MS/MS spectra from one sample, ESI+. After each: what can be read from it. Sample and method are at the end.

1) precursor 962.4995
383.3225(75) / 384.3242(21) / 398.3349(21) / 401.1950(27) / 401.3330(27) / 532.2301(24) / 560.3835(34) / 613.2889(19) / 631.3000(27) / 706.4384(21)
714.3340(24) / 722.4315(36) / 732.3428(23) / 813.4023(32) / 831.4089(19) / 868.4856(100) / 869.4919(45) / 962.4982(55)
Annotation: No confident match or formula. It comes off at 4.0 min.

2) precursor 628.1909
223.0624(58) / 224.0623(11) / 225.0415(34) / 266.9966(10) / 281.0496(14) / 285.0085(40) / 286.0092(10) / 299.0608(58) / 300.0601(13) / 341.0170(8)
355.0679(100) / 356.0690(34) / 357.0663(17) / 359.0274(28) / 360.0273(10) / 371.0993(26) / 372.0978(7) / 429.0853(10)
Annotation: Formula only (level 4): ion C27H34NO16+; adduct uncertain. It comes off at 9.0 min.
Annotated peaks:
266.9966 C7H7O11+
281.0496 C9H13O10+
285.0085 C7H9O12+
299.0608 C9H15O11+
355.0679 C8H19O15+
429.0853 C14H21O15+

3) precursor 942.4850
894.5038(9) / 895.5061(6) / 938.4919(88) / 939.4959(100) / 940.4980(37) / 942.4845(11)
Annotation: Not annotated. It comes off at 4.2 min.

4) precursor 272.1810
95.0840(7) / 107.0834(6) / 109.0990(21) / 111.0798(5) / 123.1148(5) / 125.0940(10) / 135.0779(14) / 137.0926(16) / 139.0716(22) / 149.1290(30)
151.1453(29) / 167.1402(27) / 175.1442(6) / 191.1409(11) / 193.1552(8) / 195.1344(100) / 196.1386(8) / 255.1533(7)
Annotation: Ion C14H26NO4+, likely [M+NH4]+ of C14H22O4; structure open. Confidence 0.98. It comes off at 5.0 min.
Annotated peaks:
95.0840 C7H11+
107.0834 C8H11+
109.0990 C8H13+
111.0798 C7H11O+
123.1148 C9H15+
125.0940 C8H13O+
135.0779 C9H11O+
151.1453 C11H19+
167.1402 C11H19O+
191.1409 C13H19O+ (loss of CH7NO3)
193.1552 C13H21O+ (loss of CH5NO3)
195.1344 C12H19O2+ (loss of C2H7NO2)

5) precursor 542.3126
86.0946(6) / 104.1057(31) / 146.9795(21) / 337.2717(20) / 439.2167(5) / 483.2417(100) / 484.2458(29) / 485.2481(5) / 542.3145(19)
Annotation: Ion C26H50NNaO7P+, likely [M+Na]+ of C26H50NO7P; structure open. Confidence 0.99. It comes off at 6.3 min.
Annotated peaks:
86.0946 C5H12N+
104.1057 C5H14NO+
146.9795 C2H5NaO4P+
439.2167 C21H37NaO6P+
483.2417 C23H41NaO7P+ (loss of C3H9N)
542.3145 C26H50NNaO7P+ precursor

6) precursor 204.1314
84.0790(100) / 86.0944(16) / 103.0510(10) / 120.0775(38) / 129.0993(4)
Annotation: Ion C8H18N3O3+, likely [M+H]+ of C8H17N3O3; structure open. Class: Carboxylic acids and derivatives. Confidence 0.94. It comes off at 2.7 min.
Chance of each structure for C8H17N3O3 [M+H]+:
0.30 GK dipeptide, NCCCCC(NC(=O)CN)C(=O)O
0.04 lysylglycine, NCCCCC(N)C(=O)NCC(=O)O
0.66 none of these
Annotated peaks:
84.0790 C5H10N+
86.0944 C5H12N+
103.0510 C3H7N2O2+

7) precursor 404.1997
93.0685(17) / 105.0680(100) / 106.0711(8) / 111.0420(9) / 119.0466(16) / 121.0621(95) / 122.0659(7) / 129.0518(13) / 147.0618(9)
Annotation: Ion C22H30NO6+, likely [M+NH4]+ of C22H26O6; structure open. Confidence 0.96. It comes off at 5.3 min.
Chance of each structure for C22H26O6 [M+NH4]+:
0.47 Cc1ccc(C2OC3COC(c4ccc(C)cc4)OC3C(C(O)CO)O2)cc1
0.09 Cc1ccc(C2OCC(C(O)C(O)C3COC(c4ccc(C)cc4)O3)O2)cc1
0.04 Cc1ccccc1C1OC2COC(c3ccccc3C)OC2C(C(O)CO)O1
0.03 Cc1ccc(C2OCC(C3OC(c4ccc(C)cc4)OC3C(O)CO)O2)cc1
0.37 none of these
Annotated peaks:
93.0685 C7H9+
105.0680 C8H9+
111.0420 C6H7O2+
119.0466 C8H7O+
121.0621 C8H9O+
129.0518 C6H9O3+

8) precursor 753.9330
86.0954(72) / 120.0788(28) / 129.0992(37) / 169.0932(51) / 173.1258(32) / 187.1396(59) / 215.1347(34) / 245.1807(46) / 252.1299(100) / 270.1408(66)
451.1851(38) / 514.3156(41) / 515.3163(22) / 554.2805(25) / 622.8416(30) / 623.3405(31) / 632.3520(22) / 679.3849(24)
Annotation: No annotation. It comes off at 4.2 min.

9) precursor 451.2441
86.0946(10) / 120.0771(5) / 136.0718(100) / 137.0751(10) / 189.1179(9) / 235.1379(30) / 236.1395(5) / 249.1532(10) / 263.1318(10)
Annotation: No confident match or formula. It comes off at 2.7 min.

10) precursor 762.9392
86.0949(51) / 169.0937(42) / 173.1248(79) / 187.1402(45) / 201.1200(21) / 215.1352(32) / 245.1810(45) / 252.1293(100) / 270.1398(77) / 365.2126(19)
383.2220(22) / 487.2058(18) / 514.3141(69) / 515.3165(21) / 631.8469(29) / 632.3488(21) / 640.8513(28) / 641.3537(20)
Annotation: No confident match or formula. It comes off at 4.1 min.

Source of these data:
Sample origin: Solanum tuberosum
MS platform: maXis
Preparation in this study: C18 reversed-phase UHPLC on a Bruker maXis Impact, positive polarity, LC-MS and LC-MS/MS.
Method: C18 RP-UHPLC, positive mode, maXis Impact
Study: Food potato 2018
Tags: Food, potato
